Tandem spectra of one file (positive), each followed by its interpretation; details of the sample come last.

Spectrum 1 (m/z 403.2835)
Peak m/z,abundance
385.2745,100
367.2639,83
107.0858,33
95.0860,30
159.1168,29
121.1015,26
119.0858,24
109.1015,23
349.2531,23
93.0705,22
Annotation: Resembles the [M+H-H2O]+ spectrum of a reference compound (CC(CCC(=O)O)C1CCC2C3CC(=O)C4CC(O)CCC4(C)C3CCC12C, m/z 373.2737); the precursor differs by +CH2O. Ion formula C25H39O4+. The link is tentative. RT = 274 s.
Peak formulas, by exact mass: 385.2745 C25H37O3+ loss of H2O; 367.2639 C25H35O2+ loss of 2 H2O; 349.2531 C25H33O+ loss of 3 H2O; 159.1168 C12H15+; 121.1015 C9H13+; 119.0858 C9H11+; 109.1015 C8H13+; 107.0858 C8H11+; 95.0860 C7H11+

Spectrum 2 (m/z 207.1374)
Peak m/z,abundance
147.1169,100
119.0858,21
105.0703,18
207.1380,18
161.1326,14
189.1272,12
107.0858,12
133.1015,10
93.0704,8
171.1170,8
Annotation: The ion is C13H19O2+. (p = 1.00). RT = 273 s.
Peak formulas, by exact mass: 207.1380 C13H19O2+ (precursor); 189.1272 C13H17O+ loss of H2O; 171.1170 C13H15+ loss of 2 H2O; 161.1326 C12H17+ loss of CH2O2; 147.1169 C11H15+ loss of C2H4O2; 133.1015 C10H13+ loss of C3H6O2; 119.0858 C9H11+ loss of C4H8O2; 107.0858 C8H11+; 105.0703 C8H9+; 93.0704 C7H9+

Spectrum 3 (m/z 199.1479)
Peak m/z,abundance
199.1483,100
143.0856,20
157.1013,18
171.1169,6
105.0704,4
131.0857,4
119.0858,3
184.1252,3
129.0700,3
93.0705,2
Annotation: The ion is C15H19+. (p = 1.00). RT = 270 s.
Peak formulas, by exact mass: 199.1483 C15H19+ (precursor); 184.1252 C14H16+•; 171.1169 C13H15+ loss of C2H4; 157.1013 C12H13+ loss of C3H6; 143.0856 C11H11+ loss of C4H8; 131.0857 C10H11+ loss of C5H8; 129.0700 C10H9+ loss of C5H10; 119.0858 C9H11+ loss of C6H8; 105.0704 C8H9+ loss of C7H10; 93.0705 C7H9+

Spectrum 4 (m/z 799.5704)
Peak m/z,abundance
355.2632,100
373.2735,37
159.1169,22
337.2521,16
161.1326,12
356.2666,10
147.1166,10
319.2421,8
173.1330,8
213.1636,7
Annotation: The ion is C48H79O9+. This ion alone may not settle the call. (p = 0.91). RT = 272 s.
Peak formulas, by exact mass: 373.2735 C24H37O3+; 355.2632 C24H35O2+; 337.2521 C24H33O+; 319.2421 C24H31+; 213.1636 C16H21+; 173.1330 C13H17+; 161.1326 C12H17+; 159.1169 C12H15+; 147.1166 C11H15+

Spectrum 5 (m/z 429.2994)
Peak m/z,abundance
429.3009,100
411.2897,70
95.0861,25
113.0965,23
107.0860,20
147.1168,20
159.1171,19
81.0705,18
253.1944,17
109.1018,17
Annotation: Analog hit: Gitoxigenin | CC12CCC(O)CC1CCC1C2CCC2(C)C(C3=CC(=O)OC3)C(O)CC12O | [M+H-H2O]+ | delta +56.0626 | +C4H8. Ion formula C27H41O4+. Treat the relationship as a lead only. RT = 279 s.
Peak formulas, by exact mass: 429.3009 C27H41O4+ (precursor); 411.2897 C27H39O3+ loss of H2O; 159.1171 C12H15+; 147.1168 C11H15+; 109.1018 C8H13+; 107.0860 C8H11+; 95.0861 C7H11+; 81.0705 C6H9+

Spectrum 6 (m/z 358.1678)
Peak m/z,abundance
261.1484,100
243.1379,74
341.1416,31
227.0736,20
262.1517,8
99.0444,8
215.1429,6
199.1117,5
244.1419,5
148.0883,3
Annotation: The ion is C17H28NO5S+. (p = 0.97). RT = 264 s.
Peak formulas, by exact mass: 341.1416 C17H25O5S+ loss of NH3; 261.1484 C16H21O3+ loss of CH7NO2S; 243.1379 C16H19O2+; 227.0736 C11H15O3S+; 215.1429 C15H19O+; 199.1117 C14H15O+; 99.0444 C5H7O2+

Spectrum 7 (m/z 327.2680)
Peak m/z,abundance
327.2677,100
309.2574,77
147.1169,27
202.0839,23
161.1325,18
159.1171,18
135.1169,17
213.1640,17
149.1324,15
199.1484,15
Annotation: The ion is C23H35O+. Likely class: Steroids and steroid derivatives. (p = 1.00). RT = 271 s.
Ranked candidates for C23H34O [M+H]+: C=C1C=CCC23CCC4C(CCC5CC(O)CCC54C)C2CCC13 (0.07); C#CC(C)C1CCC2C3CC=C4CC(O)CCC4(C)C3CCC12C (0.06); CC1CC(O)CC2CCC3=C4CCC5CCCCC5C4=CCC3C12 (0.03); something else (0.84)
Peak formulas, by exact mass: 327.2677 C23H35O+ (precursor); 309.2574 C23H33+ loss of H2O; 213.1640 C16H21+; 199.1484 C15H19+; 161.1325 C12H17+; 159.1171 C12H15+; 149.1324 C11H17+; 147.1169 C11H15+; 135.1169 C10H15+

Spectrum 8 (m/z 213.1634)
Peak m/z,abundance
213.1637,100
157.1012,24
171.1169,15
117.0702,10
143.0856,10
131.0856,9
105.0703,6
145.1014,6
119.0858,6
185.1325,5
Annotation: The ion is C16H21+. (p = 1.00). RT = 271 s.
Peak formulas, by exact mass: 213.1637 C16H21+ (precursor); 185.1325 C14H17+ loss of C2H4; 171.1169 C13H15+ loss of C3H6; 157.1012 C12H13+ loss of C4H8; 145.1014 C11H13+ loss of C5H8; 143.0856 C11H11+ loss of C5H10; 131.0856 C10H11+ loss of C6H10; 119.0858 C9H11+ loss of C7H10; 117.0702 C9H9+ loss of C7H12; 105.0703 C8H9+

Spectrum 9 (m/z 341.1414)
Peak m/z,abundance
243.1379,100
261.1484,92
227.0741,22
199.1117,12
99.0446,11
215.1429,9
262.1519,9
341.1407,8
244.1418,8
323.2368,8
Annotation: The ion is C17H25O5S+. This ion alone may not settle the call. (p = 0.93). RT = 264 s.
Peak formulas, by exact mass: 341.1407 C17H25O5S+ (precursor); 261.1484 C16H21O3+ loss of CH4O2S; 243.1379 C16H19O2+ loss of CH6O3S; 227.0741 C11H15O3S+; 215.1429 C15H19O+; 199.1117 C14H15O+; 99.0446 C5H7O2+

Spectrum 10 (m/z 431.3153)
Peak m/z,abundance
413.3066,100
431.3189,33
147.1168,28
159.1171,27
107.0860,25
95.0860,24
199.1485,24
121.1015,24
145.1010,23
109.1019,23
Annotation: The ion is C27H43O4+. Likely class: Steroids and steroid derivatives. (p = 1.00). RT = 267 s.
Peak formulas, by exact mass: 431.3189 C27H43O4+ (precursor); 413.3066 C27H41O3+ loss of H2O; 199.1485 C15H19+; 159.1171 C12H15+; 147.1168 C11H15+; 145.1010 C11H13+; 121.1015 C9H13+; 109.1019 C8H13+; 107.0860 C8H11+; 95.0860 C7H11+

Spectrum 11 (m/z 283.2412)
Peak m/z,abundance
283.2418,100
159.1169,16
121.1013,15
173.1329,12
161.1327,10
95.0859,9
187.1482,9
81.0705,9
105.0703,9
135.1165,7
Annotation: The ion is C21H31+. (p = 0.95). RT = 277 s.
Ranked candidates for C21H34O2 [M+H-2H2O]+: C=CC1CCC2C3C(O)CC4CC(O)CCC4(C)C3CCC12C (0.12); C=CC1CCC2C3CCC4CC(O)CCC4(C)C3CC(O)C12C (0.09); something else (0.79)
Peak formulas, by exact mass: 283.2418 C21H31+ (precursor); 187.1482 C14H19+ loss of C7H12; 173.1329 C13H17+; 161.1327 C12H17+; 159.1169 C12H15+; 135.1165 C10H15+; 121.1013 C9H13+; 105.0703 C8H9+; 95.0859 C7H11+; 81.0705 C6H9+

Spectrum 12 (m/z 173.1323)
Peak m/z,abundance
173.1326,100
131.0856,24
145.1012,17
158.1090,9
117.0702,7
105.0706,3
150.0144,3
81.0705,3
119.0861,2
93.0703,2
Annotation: The ion is C13H17+. (p = 1.00). RT = 275 s.
Peak formulas, by exact mass: 173.1326 C13H17+ (precursor); 158.1090 C12H14+•; 145.1012 C11H13+ loss of C2H4; 131.0856 C10H11+ loss of C3H6; 119.0861 C9H11+ loss of C4H6; 117.0702 C9H9+ loss of C4H8; 105.0706 C8H9+ loss of C5H8; 93.0703 C7H9+ loss of C6H8; 81.0705 C6H9+ loss of C7H8

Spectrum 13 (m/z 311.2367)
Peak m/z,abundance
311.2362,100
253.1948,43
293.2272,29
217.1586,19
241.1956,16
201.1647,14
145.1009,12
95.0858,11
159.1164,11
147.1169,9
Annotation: The ion is C22H31O+. (p = 0.99). RT = 269 s.
Ranked candidates for C22H32O2 [M+H-H2O]+: CC(C=O)C1CCC2C3=CC=C4CC(O)CCC4(C)C3CCC21C (0.30); CC#CC1(O)CCC2C3CCC4CC(=O)CCC4(C)C3CCC21C (0.03); something else (0.67)
Peak formulas, by exact mass: 311.2362 C22H31O+ (precursor); 293.2272 C22H29+ loss of H2O; 253.1948 C19H25+ loss of C3H6O; 241.1956 C18H25+ loss of C4H6O; 217.1586 C15H21O+ loss of C7H10; 201.1647 C15H21+; 159.1164 C12H15+; 147.1169 C11H15+; 145.1009 C11H13+; 95.0858 C7H11+

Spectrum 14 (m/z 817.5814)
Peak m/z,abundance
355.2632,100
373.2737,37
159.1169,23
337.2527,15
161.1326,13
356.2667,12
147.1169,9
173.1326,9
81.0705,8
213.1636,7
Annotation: The ion is C48H81O10+. Likely class: Steroids and steroid derivatives. (p = 1.00). RT = 269 s.
Ranked candidates for C24H40O5 [2M+H]+: Muricholic acid, CC(CCC(=O)O)C1CCC2C3C(O)C(O)C4CC(O)CCC4(C)C3CCC12C (0.30); something else (0.70)
Peak formulas, by exact mass: 373.2737 C24H37O3+; 355.2632 C24H35O2+; 337.2527 C24H33O+; 213.1636 C16H21+; 173.1326 C13H17+; 161.1326 C12H17+; 159.1169 C12H15+; 147.1169 C11H15+; 81.0705 C6H9+

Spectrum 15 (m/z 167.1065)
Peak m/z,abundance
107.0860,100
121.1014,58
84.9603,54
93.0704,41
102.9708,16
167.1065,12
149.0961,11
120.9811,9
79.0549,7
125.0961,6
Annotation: The ion is C10H15O2+. (p = 1.00). RT = 267 s.
Peak formulas, by exact mass: 167.1065 C10H15O2+ (precursor); 149.0961 C10H13O+ loss of H2O; 125.0961 C8H13O+ loss of C2H2O; 121.1014 C9H13+ loss of CH2O2; 107.0860 C8H11+ loss of C2H4O2; 93.0704 C7H9+ loss of C3H6O2; 79.0549 C6H7+ loss of C4H8O2

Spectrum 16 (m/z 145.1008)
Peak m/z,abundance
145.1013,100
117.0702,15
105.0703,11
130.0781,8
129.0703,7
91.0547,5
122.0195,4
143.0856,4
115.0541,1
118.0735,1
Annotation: The ion is C11H13+. (p = 1.00). RT = 270 s.
Peak formulas, by exact mass: 145.1013 C11H13+ (precursor); 130.0781 C10H10+•; 129.0703 C10H9+ loss of CH4; 117.0702 C9H9+ loss of C2H4; 115.0541 C9H7+ loss of C2H6; 105.0703 C8H9+ loss of C3H4; 91.0547 C7H7+ loss of C4H6

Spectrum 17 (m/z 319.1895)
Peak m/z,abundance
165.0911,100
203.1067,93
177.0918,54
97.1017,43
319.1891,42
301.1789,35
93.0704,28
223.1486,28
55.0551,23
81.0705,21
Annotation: The ion is C19H27O4+. (p = 0.99). RT = 280 s.
Peak formulas, by exact mass: 319.1891 C19H27O4+ (precursor); 223.1486 C17H19+ loss of C2H8O4; 203.1067 C13H15O2+; 177.0918 C11H13O2+; 165.0911 C10H13O2+; 97.1017 C7H13+; 93.0704 C7H9+; 81.0705 C6H9+; 55.0551 C4H7+

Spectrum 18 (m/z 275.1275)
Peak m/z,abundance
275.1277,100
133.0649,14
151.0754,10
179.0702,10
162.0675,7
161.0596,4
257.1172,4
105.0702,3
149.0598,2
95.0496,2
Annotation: The ion is C16H19O4+. (p = 1.00). RT = 266 s.
Peak formulas, by exact mass: 275.1277 C16H19O4+ (precursor); 257.1172 C16H17O3+ loss of H2O; 179.0702 C10H11O3+ loss of C6H8O; 162.0675 C10H10O2+•; 161.0596 C10H9O2+; 151.0754 C9H11O2+; 149.0598 C9H9O2+; 133.0649 C9H9O+; 105.0702 C8H9+; 95.0496 C6H7O+

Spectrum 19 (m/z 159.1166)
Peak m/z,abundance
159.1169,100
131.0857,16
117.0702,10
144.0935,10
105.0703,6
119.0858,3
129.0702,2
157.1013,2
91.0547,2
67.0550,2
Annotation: The ion is C12H15+. (p = 1.00). RT = 272 s.
Peak formulas, by exact mass: 159.1169 C12H15+ (precursor); 144.0935 C11H12+•; 131.0857 C10H11+ loss of C2H4; 129.0702 C10H9+ loss of C2H6; 119.0858 C9H11+ loss of C3H4; 117.0702 C9H9+ loss of C3H6; 105.0703 C8H9+ loss of C4H6; 91.0547 C7H7+ loss of C5H8; 67.0550 C5H7+ loss of C7H8

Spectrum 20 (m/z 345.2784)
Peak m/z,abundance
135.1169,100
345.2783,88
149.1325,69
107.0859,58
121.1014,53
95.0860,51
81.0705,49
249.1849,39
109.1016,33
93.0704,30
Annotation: The ion is C23H37O2+. Likely class: Steroids and steroid derivatives. (p = 0.99). RT = 271 s.
Peak formulas, by exact mass: 345.2783 C23H37O2+ (precursor); 249.1849 C16H25O2+ loss of C7H12; 149.1325 C11H17+; 135.1169 C10H15+; 121.1014 C9H13+; 109.1016 C8H13+; 107.0859 C8H11+; 95.0860 C7H11+; 93.0704 C7H9+; 81.0705 C6H9+

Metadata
Organism: Rattus norvegicus
Acquired on: Q Exactive
Preparation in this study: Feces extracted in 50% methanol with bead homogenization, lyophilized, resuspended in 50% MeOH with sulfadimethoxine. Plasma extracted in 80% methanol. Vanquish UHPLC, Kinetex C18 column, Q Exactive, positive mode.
Run details: sleep: ad libitum; material: feces; method: C18 reverse phase, positive mode, Q Exactive; extract: methanol-water methanol-water (1:1); strain: Sprague Dawley; time: time point 4; treatment: control diet; latitude and longitude as deposited: 42.06 N, 87.67 W
Study: ONR Primary - Stool and Plasma
Repository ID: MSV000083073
